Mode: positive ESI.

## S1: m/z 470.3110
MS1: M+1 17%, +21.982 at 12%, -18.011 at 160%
- 72.080 = 4
- 79.054 = 3
- 81.070 = 8 = C6H9+
- 93.070 = 7 = C7H9+
- 95.086 = 6 = C7H11+
- 107.086 = 5 = C8H11+
- 110.071 = 8
- 119.086 = 3
- 121.101 = 8 = C9H13+
- 124.076 = 10 = C7H10NO+
- 131.086 = 4
- 133.101 = 4
- 135.117 = 7 = C10H15+
- 142.086 = 4 = C7H12NO2+
- 144.102 = 5 = C7H14NO2+
- 145.101 = 5 = C11H13+
- 147.116 = 3
- 170.081 = 27 = C8H12NO3+
- 175.112 = 4
- 187.147 = 4 = C14H19+
- 227.180 = 4
- 245.191 = 3
- 263.201 = 10 = C17H27O2+
- 388.286 = 8 = C24H38NO3+ loss of CH6O4
- 406.301 = 7
- 426.274 = 18
- 434.290 = 14 = C25H40NO5+ loss of 2 H2O
- 452.301 = 100 = C25H42NO6+ loss of H2O
Assignment: Likely formula C25H43NO7 ([M+H]+, ion C25H44NO7+). Observed at 548 s. Energy setting: 32.

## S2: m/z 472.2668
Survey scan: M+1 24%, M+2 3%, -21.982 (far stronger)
- 86.096 = 1
- 118.056 = 1
- 165.088 = 2 = C8H14NaO2+
- 286.175 = 2
- 298.178 = 4 = C17H25NNaO2+
- 339.193 = 7 = C20H28NaO3+
- 357.204 = 17 = C20H30NaO4+
- 372.214 = 2 = C20H31NNaO4+
- 388.284 = 3 = C24H38NO3+ loss of CHNaO3
- 410.267 = 29 = C24H37NNaO3+ loss of CH2O3
- 428.277 = 44 = C24H39NNaO4+ loss of CO2
- 428.378 = 1
- 454.256 = 4 = C25H37NNaO5+ loss of H2O
- 472.267 = 100 = C25H39NNaO6+ (precursor)
Assignment: Composition C25H39NNaO6+; not identified further. This ion alone may not settle the call. Observed at 546 s. Energy setting: 32.

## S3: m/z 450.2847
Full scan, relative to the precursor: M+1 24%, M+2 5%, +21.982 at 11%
- 50.028 = 3
- 50.034 = 1
- 72.081 = 1 = C4H10N+
- 148.113 = 1 = C10H14N+
- 162.127 = 2 = C11H16N+
- 188.143 = 1 = C13H18N+
- 194.118 = 3 = C11H16NO2+
- 195.128 = 2
- 208.133 = 9 = C12H18NO2+
- 234.148 = 2 = C14H20NO2+
- 262.171 = 1
- 274.180 = 3 = C17H24NO2+
- 278.214 = 1
- 288.197 = 1 = C18H26NO2+
- 320.185 = 2 = C18H26NO4+
- 364.400 = 1
- 386.267 = 3
- 404.278 = 8
- 432.278 = 5
- 450.284 = 100 = C25H40NO6+ (precursor)
Assignment: Composition C25H40NO6+; not identified further. Observed at 549 s. Energy setting: 32.

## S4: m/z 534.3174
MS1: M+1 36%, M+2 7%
- 67.054 = 4
- 69.070 = 4
- 79.054 = 3
- 81.070 = 5 = C6H9+
- 91.054 = 5 = C7H7+
- 93.070 = 4 = C7H9+
- 95.061 = 3
- 95.085 = 6 = C7H11+
- 105.070 = 5 = C8H9+
- 107.049 = 2
- 107.085 = 4 = C8H11+
- 110.071 = 44 = C5H8N3+
- 112.087 = 3
- 119.086 = 6 = C9H11+
- 131.086 = 4 = C10H11+
- 133.101 = 3
- 136.088 = 8
- 145.101 = 3
- 147.116 = 3
- 156.077 = 39 = C6H10N3O2+
- 182.092 = 5 = C8H12N3O2+
- 452.289 = 3
- 453.276 = 3
- 470.302 = 24 = C27H40N3O4+ loss of CH2O2 + H2O
- 488.310 = 2
- 498.293 = 4
- 516.307 = 97 = C28H42N3O6+ loss of H2O
- 534.318 = 100 = C28H44N3O7+ (precursor)
Assignment: Ion C28H44N3O7+; neutral C28H43N3O7, RDBE 9; structure open. Observed at 533 s. Energy setting: 32.

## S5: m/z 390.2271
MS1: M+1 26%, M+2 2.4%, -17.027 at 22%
- 81.070 = 1 = C6H9+
- 106.064 = 1 = C7H8N+
- 132.081 = 1 = C9H10N+
- 138.055 = 1 = C7H8NO2+
- 139.063 = 3 = C7H9NO2+•
- 152.070 = 2 = C8H10NO2+
- 153.078 = 1
- 164.070 = 1 = C9H10NO2+
- 165.078 = 8 = C9H11NO2+•
- 166.087 = 1 = C9H12NO2+
- 176.070 = 1 = C10H10NO2+
- 177.078 = 1
- 178.086 = 16 = C10H12NO2+
- 179.093 = 1
- 190.086 = 3 = C11H12NO2+
- 191.094 = 2 = C11H13NO2+•
- 192.102 = 3 = C11H14NO2+
- 204.102 = 2 = C12H14NO2+
- 204.140 = 2
- 205.110 = 4 = C12H15NO2+•
- 206.118 = 1 = C12H16NO2+
- 218.158 = 1
- 220.133 = 2 = C13H18NO2+
- 263.152 = 5 = C15H21NO3+•
- 264.160 = 4 = C15H22NO3+
- 344.221 = 1 = C21H30NO3+ loss of CH2O2
- 372.216 = 4 = C22H30NO4+ loss of H2O
- 390.226 = 100 = C22H32NO5+ (precursor)
Assignment: Composition C22H32NO5+; not identified further. Observed at 546 s. Energy setting: 32.

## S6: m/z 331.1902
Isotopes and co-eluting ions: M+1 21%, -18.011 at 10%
- 67.054 = 7 = C5H7+
- 91.054 = 4 = C7H7+
- 109.065 = 3 = C7H9O+
- 123.081 = 4 = C8H11O+
- 129.070 = 5 = C10H9+
- 143.086 = 6 = C11H11+
- 155.086 = 4 = C12H11+
- 157.101 = 7 = C12H13+
- 159.080 = 4 = C11H11O+
- 167.086 = 7 = C13H11+
- 169.101 = 5 = C13H13+
- 173.096 = 5 = C12H13O+
- 181.101 = 4 = C14H13+
- 185.097 = 14 = C13H13O+
- 187.112 = 5 = C13H15O+
- 193.101 = 4
- 199.112 = 10 = C14H15O+
- 201.128 = 5 = C14H17O+
- 203.107 = 5 = C13H15O2+
- 211.112 = 5 = C15H15O+
- 217.124 = 8
- 229.123 = 5 = C15H17O2+
- 247.133 = 5 = C15H19O3+ loss of C5H8O
- 259.148 = 5 = C20H19+ loss of H8O4
- 277.159 = 9 = C20H21O+ loss of 3 H2O
- 295.169 = 14 = C20H23O2+ loss of 2 H2O
- 313.180 = 27 = C20H25O3+ loss of H2O
- 331.190 = 100 = C20H27O4+ (precursor)
Assignment: Composition C20H27O4+; not identified further. Observed at 537 s. Energy setting: 32.

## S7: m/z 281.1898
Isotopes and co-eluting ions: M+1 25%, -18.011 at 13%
- 81.070 = 2 = C6H9+
- 95.086 = 2 = C7H11+
- 131.086 = 2 = C10H11+
- 141.070 = 2 = C11H9+
- 143.085 = 2 = C11H11+
- 145.101 = 2 = C11H13+
- 155.086 = 4 = C12H11+
- 157.101 = 2 = C12H13+
- 167.086 = 2 = C13H11+
- 169.101 = 6 = C13H13+
- 171.116 = 3 = C13H15+
- 181.101 = 8 = C14H13+
- 183.117 = 7 = C14H15+ loss of C6H10O
- 185.133 = 3 = C14H17+ loss of C6H8O
- 193.102 = 2 = C15H13+ loss of C5H12O
- 195.117 = 5 = C15H15+ loss of C5H10O
- 197.133 = 7 = C15H17+ loss of C5H8O
- 199.111 = 3 = C14H15O+ loss of C6H10
- 199.149 = 3 = C15H19+ loss of C5H6O
- 207.117 = 8 = C16H15+ loss of C4H10O
- 221.133 = 7 = C17H17+ loss of C3H8O
- 223.148 = 8 = C17H19+ loss of C3H6O
- 225.126 = 4
- 235.149 = 3 = C18H19+ loss of C2H6O
- 237.164 = 6 = C18H21+ loss of C2H4O
- 253.203 = 2
- 263.179 = 21 = C20H23+ loss of H2O
- 281.190 = 100 = C20H25O+ (precursor)
Assignment: Composition C20H25O+; not identified further. Observed at 541 s. Energy setting: 32.

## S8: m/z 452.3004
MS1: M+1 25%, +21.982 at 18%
- 69.070 = 1 = C5H9+
- 72.081 = 1 = C4H10N+
- 80.067 = 1
- 113.068 = 1
- 236.162 = 2
- 276.198 = 6
- 322.201 = 2 = C18H28NO4+
- 388.286 = 5 = C24H38NO3+ loss of CH2O2 + H2O
- 406.296 = 12 = C24H40NO4+ loss of CH2O2
- 434.285 = 6
- 452.300 = 100 = C25H42NO6+ (precursor)
Assignment: Composition C25H42NO6+; not identified further. Observed at 545 s. Energy setting: 32.

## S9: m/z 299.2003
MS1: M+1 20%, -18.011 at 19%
- 81.070 = 4 = C6H9+
- 93.070 = 3 = C7H9+
- 95.086 = 4 = C7H11+
- 105.070 = 3 = C8H9+
- 119.086 = 3 = C9H11+
- 129.070 = 4 = C10H9+
- 131.086 = 5 = C10H11+
- 133.101 = 3 = C10H13+
- 143.086 = 6 = C11H11+
- 145.101 = 6 = C11H13+
- 155.086 = 4 = C12H11+
- 157.101 = 7 = C12H13+
- 169.101 = 6 = C13H13+
- 171.117 = 10 = C13H15+
- 181.100 = 3
- 183.117 = 5 = C14H15+
- 185.132 = 7 = C14H17+
- 187.112 = 3 = C13H15O+
- 197.133 = 6 = C15H17+
- 199.111 = 4 = C14H15O+
- 215.144 = 3 = C15H19O+ loss of C5H8O
- 223.148 = 3 = C17H19+ loss of C3H8O2
- 237.165 = 3 = C18H21+ loss of C2H6O2
- 239.184 = 4
- 241.159 = 3 = C17H21O+ loss of C3H6O
- 263.179 = 8 = C20H23+ loss of 2 H2O
- 281.190 = 18 = C20H25O+ loss of H2O
- 299.200 = 100 = C20H27O2+ (precursor)
Assignment: Composition C20H27O2+; not identified further. Observed at 542 s. Energy setting: 32.

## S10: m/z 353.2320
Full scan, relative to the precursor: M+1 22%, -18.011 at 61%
- 69.070 = 19 = C5H9+
- 81.070 = 48 = C6H9+
- 85.065 = 28 = C5H9O+
- 95.086 = 38 = C7H11+
- 99.080 = 60 = C6H11O+
- 105.070 = 19 = C8H9+
- 111.081 = 17 = C7H11O+
- 129.070 = 23 = C10H9+
- 131.086 = 35 = C10H11+
- 143.085 = 24 = C11H11+
- 145.101 = 38 = C11H13+
- 155.086 = 18 = C12H11+
- 157.101 = 36 = C12H13+
- 159.117 = 18 = C12H15+
- 169.101 = 28 = C13H13+
- 171.116 = 41 = C13H15+
- 183.118 = 17 = C14H15+
- 185.133 = 23 = C14H17+
- 187.112 = 24 = C13H15O+
- 197.132 = 23
- 199.113 = 18
- 255.175 = 19 = C18H23O+ loss of C2H10O4
- 259.167 = 21
- 263.183 = 18
- 273.185 = 34 = C18H25O2+ loss of C2H8O3
- 281.189 = 39
- 299.201 = 100 = C20H27O2+ loss of 3 H2O
- 317.211 = 76 = C20H29O3+ loss of 2 H2O
Assignment: Composition C20H33O5+; not identified further. Observed at 542 s. Energy setting: 32.

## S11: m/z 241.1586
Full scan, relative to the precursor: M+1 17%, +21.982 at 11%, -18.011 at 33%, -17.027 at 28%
- 95.085 = 2 = C7H11+
- 117.069 = 2 = C9H9+
- 129.071 = 5 = C10H9+
- 131.086 = 5 = C10H11+
- 143.085 = 6 = C11H11+ loss of C6H10O
- 145.102 = 5 = C11H13+ loss of C6H8O
- 147.080 = 3 = C10H11O+ loss of C7H10
- 155.086 = 4 = C12H11+ loss of C5H10O
- 157.101 = 10 = C12H13+ loss of C5H8O
- 159.081 = 3 = C11H11O+ loss of C6H10
- 167.085 = 4 = C13H11+ loss of C4H10O
- 169.101 = 4 = C13H13+ loss of C4H8O
- 171.080 = 3 = C12H11O+ loss of C5H10
- 171.117 = 5 = C13H15+ loss of C4H6O
- 181.101 = 9 = C14H13+ loss of C3H8O
- 183.116 = 3 = C14H15+ loss of C3H6O
- 183.912 = 9
- 185.096 = 4 = C13H13O+ loss of C4H8
- 195.117 = 6 = C15H15+ loss of C2H6O
- 197.133 = 12 = C15H17+ loss of C2H4O
- 199.111 = 3
- 201.923 = 3
- 213.164 = 4 = C16H21+ loss of CO
- 223.149 = 20 = C17H19+ loss of H2O
- 227.020 = 5
- 227.939 = 3
- 229.000 = 5
- 241.159 = 100 = C17H21O+ (precursor)
Assignment: Composition C17H21O+; not identified further. Observed at 541 s. Energy setting: 32.

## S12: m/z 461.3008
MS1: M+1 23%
- 81.070 = 1 = C6H9+
- 84.081 = 3 = C5H10N+
- 86.096 = 1 = C5H12N+
- 99.081 = 1
- 125.097 = 1 = C8H13O+
- 130.087 = 1
- 204.138 = 1 = C13H18NO+
- 223.144 = 1
- 237.160 = 1 = C13H21N2O2+
- 263.176 = 1 = C15H23N2O2+
- 289.204 = 1
- 290.176 = 1 = C17H24NO3+
- 304.192 = 1
- 306.232 = 1
- 314.209 = 1
- 318.208 = 1
- 332.222 = 3 = C20H30NO3+
- 334.227 = 3 = C19H30N2O3+•
- 363.228 = 1
- 374.233 = 4 = C22H32NO4+ loss of C4H9NO
- 416.279 = 20 = C25H38NO4+ loss of CH3NO
- 417.307 = 1
- 419.252 = 3
- 444.274 = 1
- 461.301 = 100 = C26H41N2O5+ (precursor)
Assignment: Best ion formula, uncertain: C26H41N2O5+. Observed at 545 s. Energy setting: 32.

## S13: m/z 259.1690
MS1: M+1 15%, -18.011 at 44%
- 67.054 = 2 = C5H7+
- 79.054 = 2 = C6H7+
- 81.070 = 4 = C6H9+
- 91.054 = 4 = C7H7+
- 93.070 = 5 = C7H9+
- 105.070 = 5 = C8H9+
- 107.086 = 3 = C8H11+
- 117.070 = 10 = C9H9+
- 119.086 = 4 = C9H11+
- 129.070 = 3 = C10H9+
- 131.086 = 23 = C10H11+
- 133.101 = 3 = C10H13+
- 143.086 = 6 = C11H11+
- 145.101 = 21 = C11H13+
- 157.101 = 10 = C12H13+
- 159.117 = 9 = C12H15+
- 169.102 = 4 = C13H13+ loss of C4H10O2
- 171.117 = 5 = C13H15+ loss of C4H8O2
- 181.102 = 4 = C14H13+ loss of C3H10O2
- 185.134 = 2
- 195.117 = 3 = C15H15+ loss of C2H8O2
- 197.132 = 6 = C15H17+ loss of C2H6O2
- 199.148 = 12 = C15H19+ loss of C2H4O2
- 213.123 = 4
- 213.168 = 3
- 223.149 = 11 = C17H19+ loss of 2 H2O
- 241.159 = 10 = C17H21O+ loss of H2O
- 259.170 = 100 = C17H23O2+ (precursor)
Assignment: Composition C17H23O2+; not identified further. Observed at 542 s. Energy setting: 32.

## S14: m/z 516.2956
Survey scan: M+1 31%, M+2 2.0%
- 79.055 = 4 = C6H7+
- 81.070 = 6 = C6H9+
- 91.054 = 3 = C7H7+
- 93.070 = 6 = C7H9+
- 95.085 = 5 = C7H11+
- 105.069 = 3 = C8H9+
- 107.085 = 4 = C8H11+
- 121.102 = 6 = C9H13+
- 123.045 = 3
- 133.101 = 4 = C10H13+
- 135.117 = 6 = C10H15+
- 136.076 = 5 = C8H10NO+
- 145.101 = 3 = C11H13+
- 147.117 = 4 = C11H15+
- 160.076 = 9 = C10H10NO+
- 162.092 = 3 = C10H12NO+
- 165.055 = 4 = C9H9O3+
- 188.071 = 14 = C11H10NO2+
- 206.081 = 5 = C11H12NO3+
- 208.097 = 6 = C11H14NO3+
- 234.076 = 25 = C12H12NO4+
- 263.200 = 6 = C17H27O2+
- 273.186 = 3
- 434.270 = 3 = C28H36NO3+ loss of CH6O4
- 452.278 = 9 = C25H40O7+•
- 470.290 = 9 = C28H40NO5+ loss of CH2O2
- 498.286 = 16 = C29H40NO6+ loss of H2O
- 516.296 = 100 = C29H42NO7+ (precursor)
Assignment: Composition C29H42NO7+; not identified further. Observed at 545 s. Energy setting: 32.

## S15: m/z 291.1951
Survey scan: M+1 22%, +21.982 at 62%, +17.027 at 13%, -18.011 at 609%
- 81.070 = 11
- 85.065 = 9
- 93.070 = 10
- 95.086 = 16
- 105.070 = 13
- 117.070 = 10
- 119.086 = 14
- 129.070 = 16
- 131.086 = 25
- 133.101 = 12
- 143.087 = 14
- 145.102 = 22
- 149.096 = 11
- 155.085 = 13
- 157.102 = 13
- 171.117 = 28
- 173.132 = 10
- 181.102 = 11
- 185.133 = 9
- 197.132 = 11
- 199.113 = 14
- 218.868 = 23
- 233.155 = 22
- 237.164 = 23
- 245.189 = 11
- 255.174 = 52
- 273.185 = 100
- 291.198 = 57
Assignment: No annotation. Observed at 543 s. Energy setting: 32.

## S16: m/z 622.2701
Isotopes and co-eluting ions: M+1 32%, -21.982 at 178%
- 70.065 = 9 = C4H8N+
- 72.081 = 8 = C4H10N+
- 83.061 = 4 = C4H7N2+
- 84.045 = 12 = C4H6NO+
- 84.081 = 11 = C5H10N+
- 86.096 = 19 = C5H12N+
- 101.071 = 3 = C4H9N2O+
- 102.056 = 4 = C4H8NO2+
- 110.072 = 27 = C5H8N3+
- 110.096 = 3 = C7H12N+
- 120.081 = 6 = C8H10N+
- 129.102 = 13 = C6H13N2O+
- 152.032 = 4 = C5H7NNaO3+
- 170.041 = 6
- 201.127 = 5 = C14H17O+
- 249.048 = 13 = C9H10N2NaO5+
- 259.094 = 4
- 267.060 = 7
- 267.170 = 6 = C14H23N2O3+
- 283.126 = 11
- 302.789 = 4
- 306.739 = 3
- 350.096 = 6 = C13H17N3NaO7+
- 378.092 = 14
- 396.101 = 26
- 396.213 = 21 = C19H30N3O6+
- 509.187 = 31
- 622.268 = 100 = C26H41N5NaO11+ (precursor)
Assignment: Likely formula C26H41N5O11 ([M+Na]+, ion C26H41N5NaO11+). Observed at 537 s. Energy setting: 32.

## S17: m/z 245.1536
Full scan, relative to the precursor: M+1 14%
- 81.070 = 3 = C6H9+
- 86.097 = 3
- 91.054 = 4 = C7H7+
- 93.070 = 4 = C7H9+
- 95.085 = 4 = C7H11+
- 105.070 = 6 = C8H9+
- 107.086 = 5 = C8H11+
- 113.035 = 4
- 117.070 = 5 = C9H9+
- 120.081 = 3
- 121.066 = 3 = C8H9O+
- 129.070 = 7 = C10H9+
- 131.086 = 8 = C10H11+
- 143.086 = 14 = C11H11+
- 145.102 = 7 = C11H13+
- 157.101 = 11 = C12H13+ loss of C4H8O2
- 167.086 = 3 = C13H11+ loss of C3H10O2
- 171.117 = 4 = C13H15+ loss of C3H6O2
- 183.117 = 10 = C14H15+ loss of C2H6O2
- 183.913 = 8
- 185.133 = 49 = C14H17+ loss of C2H4O2
- 199.112 = 3 = C14H15O+ loss of C2H6O
- 199.149 = 8
- 199.190 = 4
- 209.133 = 10 = C16H17+ loss of 2 H2O
- 217.955 = 3
- 227.143 = 13 = C16H19O+ loss of H2O
- 245.155 = 100 = C16H21O2+ (precursor)
Assignment: Composition C16H21O2+; not identified further. Observed at 550 s. Energy setting: 32.

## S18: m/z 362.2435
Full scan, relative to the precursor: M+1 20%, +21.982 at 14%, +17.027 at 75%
- 55.935 = 4
- 70.065 = 17 = C4H8N+
- 72.938 = 4
- 83.086 = 4
- 126.092 = 6 = C7H12NO+
- 160.112 = 13 = C11H14N+
- 168.102 = 4 = C9H14NO2+
- 194.118 = 3
- 202.123 = 4
- 206.117 = 4
- 208.133 = 3
- 217.012 = 2
- 220.133 = 100 = C13H18NO2+
- 236.052 = 3
- 237.160 = 7 = C13H21N2O2+
- 285.197 = 9 = C18H25N2O+ loss of C2H7NO2
- 293.185 = 9 = C16H25N2O3+ loss of C4H7N
- 333.210 = 2
- 344.116 = 7
- 345.115 = 13
- 345.218 = 32 = C20H29N2O3+ loss of NH3
Assignment: Formula only (level 4): C20H31N3O3, [M+H]+. Observed at 544 s. Energy setting: 32.

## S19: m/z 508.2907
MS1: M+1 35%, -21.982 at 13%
- 69.070 = 2 = C5H9+
- 81.070 = 1 = C6H9+
- 84.044 = 1 = C4H6NO+
- 110.071 = 1
- 117.070 = 1 = C9H9+
- 125.096 = 1 = C8H13O+
- 127.062 = 1
- 129.070 = 2 = C10H9+
- 131.086 = 1 = C10H11+
- 143.086 = 1 = C11H11+
- 169.100 = 1
- 192.103 = 1
- 206.079 = 2
- 213.129 = 1
- 220.096 = 1
- 224.093 = 4 = C11H14NO4+
- 225.098 = 1
- 231.137 = 2 = C15H19O2+
- 238.107 = 8 = C12H16NO4+
- 262.181 = 1 = C16H24NO2+
- 314.177 = 1 = C19H24NO3+
- 343.229 = 1 = C25H29N+•
- 378.188 = 1
- 444.271 = 2 = C23H40O8+•
- 462.285 = 3 = C26H40NO6+ loss of CH2O2
- 472.264 = 1
- 490.281 = 8 = C27H40NO7+ loss of H2O
- 508.290 = 100 = C27H42NO8+ (precursor)
Assignment: Composition C27H42NO8+; not identified further. Observed at 532 s. Energy setting: 32.

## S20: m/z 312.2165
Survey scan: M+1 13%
- 60.081 = 5 = C3H10N+
- 67.054 = 6 = C5H7+
- 72.937 = 1
- 81.070 = 5 = C6H9+
- 84.081 = 2
- 85.028 = 61 = C4H5O2+
- 91.055 = 2
- 93.070 = 3 = C7H9+
- 123.117 = 34 = C9H15+
- 144.102 = 3 = C7H14NO2+
- 151.112 = 6 = C10H15O+
- 169.125 = 2
- 253.143 = 18 = C14H21O4+ loss of C3H9N
- 281.054 = 3
- 295.175 = 1
- 297.885 = 1
- 299.062 = 12
- 312.218 = 100 = C17H30NO4+ (precursor)
Assignment: Lipid: CAR 10:2 (C17H29NO4, [M+H]+). Observed at 532 s. Energy setting: 32.

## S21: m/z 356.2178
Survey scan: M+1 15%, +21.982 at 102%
- 84.044 = 11 = C4H6NO+
- 86.096 = 100 = C5H12N+
- 129.066 = 4 = C5H9N2O2+
- 132.102 = 85 = C6H14NO2+
- 141.066 = 4
- 197.129 = 44 = C10H17N2O2+
- 225.123 = 8 = C11H17N2O3+
Assignment: Composition C17H30N3O5+; not identified further. Observed at 551 s. Energy setting: 32.

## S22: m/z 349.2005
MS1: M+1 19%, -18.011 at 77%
- 81.070 = 11 = C6H9+
- 85.065 = 19 = C5H9O+
- 105.070 = 12 = C8H9+
- 109.065 = 21 = C7H9O+
- 113.060 = 13 = C6H9O2+
- 123.080 = 11 = C8H11O+
- 129.070 = 15 = C10H9+
- 131.085 = 13 = C10H11+
- 143.086 = 17 = C11H11+
- 155.085 = 13 = C12H11+
- 157.102 = 15 = C12H13+
- 159.081 = 15 = C11H11O+
- 167.086 = 15 = C13H11+
- 169.101 = 14 = C13H13+
- 173.096 = 17 = C12H13O+
- 185.097 = 37 = C13H13O+
- 187.111 = 12
- 199.112 = 19 = C14H15O+
- 203.107 = 13 = C13H15O2+
- 211.112 = 19
- 229.123 = 14 = C15H17O2+
- 247.134 = 11 = C15H19O3+
- 259.149 = 14 = C20H19+ loss of H10O5
- 277.159 = 20 = C20H21O+ loss of H8O4
- 295.170 = 35 = C20H23O2+ loss of 3 H2O
- 313.180 = 71 = C20H25O3+ loss of 2 H2O
- 331.190 = 100 = C20H27O4+ loss of H2O
- 349.201 = 64 = C20H29O5+ (precursor)
Assignment: Composition C20H29O5+; not identified further. Observed at 543 s. Energy setting: 32.

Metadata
Organism: Homo sapiens
Instrument: Thermo Q Exactive HF-X Orbitrap
Preparation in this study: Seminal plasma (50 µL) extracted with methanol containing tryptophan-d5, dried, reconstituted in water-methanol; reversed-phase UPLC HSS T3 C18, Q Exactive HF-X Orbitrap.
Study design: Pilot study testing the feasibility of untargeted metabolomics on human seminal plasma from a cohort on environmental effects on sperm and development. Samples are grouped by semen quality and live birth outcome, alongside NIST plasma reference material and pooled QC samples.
Sample: material: seminal plasma; clinical group: low semen quality; birth outcome: Not-live birth; chromatography: Reversed phase; Acquity UPLC HSS T3 C18 (100 x 2.1mm, 1.8um)
Title: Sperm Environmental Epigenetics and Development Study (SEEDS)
